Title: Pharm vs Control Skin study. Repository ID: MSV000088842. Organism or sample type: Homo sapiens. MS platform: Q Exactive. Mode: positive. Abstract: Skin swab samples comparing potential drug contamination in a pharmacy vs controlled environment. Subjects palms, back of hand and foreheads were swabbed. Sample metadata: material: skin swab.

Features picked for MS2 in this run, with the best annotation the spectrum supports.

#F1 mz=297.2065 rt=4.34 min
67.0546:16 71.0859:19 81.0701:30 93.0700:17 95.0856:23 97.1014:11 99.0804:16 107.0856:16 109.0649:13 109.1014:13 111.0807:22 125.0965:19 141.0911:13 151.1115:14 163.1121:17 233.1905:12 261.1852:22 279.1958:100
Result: Ion C17H29O4+, likely [M+H]+ of C17H28O4; structure open.
Peak formulas, by exact mass: 279.1958 = C17H27O3+ (loss of H2O) | 261.1852 = C17H25O2+ (loss of 2 H2O) | 233.1905 = C16H25O+ (loss of CH2O2 + H2O) | 163.1121 = C11H15O+ | 151.1115 = C10H15O+ | 141.0911 = C8H13O2+ | 125.0965 = C8H13O+ | 111.0807 = C7H11O+ | 109.1014 = C8H13+ | 109.0649 = C7H9O+ | 107.0856 = C8H11+ | 99.0804 = C6H11O+ | 97.1014 = C7H13+ | 95.0856 = C7H11+ | 93.0700 = C7H9+ | 81.0701 = C6H9+ | 71.0859 = C5H11+ | 67.0546 = C5H7+

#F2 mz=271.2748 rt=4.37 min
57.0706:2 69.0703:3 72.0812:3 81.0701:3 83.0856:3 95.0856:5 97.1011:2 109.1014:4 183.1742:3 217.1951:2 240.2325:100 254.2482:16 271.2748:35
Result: Ion C16H35N2O+, likely [M+H]+ of C16H34N2O; structure open.
Peak formulas, by exact mass: 271.2748 = C16H35N2O+ precursor | 254.2482 = C16H32NO+ (loss of NH3) | 240.2325 = C15H30NO+ (loss of CH5N) | 109.1014 = C8H13+ | 95.0856 = C7H11+
Possible structures for C16H34N2O [M+H]+ (probability): 49% N-[3-(methylamino)propyl]dodecanamide, CCCCCCCCCCCC(=O)NCCCNC | 51% other

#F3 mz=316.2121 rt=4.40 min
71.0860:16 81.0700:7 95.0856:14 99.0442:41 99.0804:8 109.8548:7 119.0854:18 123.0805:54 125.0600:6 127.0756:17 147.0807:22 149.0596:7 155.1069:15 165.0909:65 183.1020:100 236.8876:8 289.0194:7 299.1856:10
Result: The ion is C16H30NO5+.
Peak formulas, by exact mass: 299.1856 = C16H27O5+ (loss of NH3) | 183.1020 = C10H15O3+ | 165.0909 = C10H13O2+ | 155.1069 = C9H15O2+ | 149.0596 = C9H9O2+ | 147.0807 = C10H11O+ | 127.0756 = C7H11O2+ | 125.0600 = C7H9O2+ | 123.0805 = C8H11O+ | 119.0854 = C9H11+ | 99.0804 = C6H11O+ | 99.0442 = C5H7O2+ | 95.0856 = C7H11+ | 81.0700 = C6H9+ | 71.0860 = C5H11+
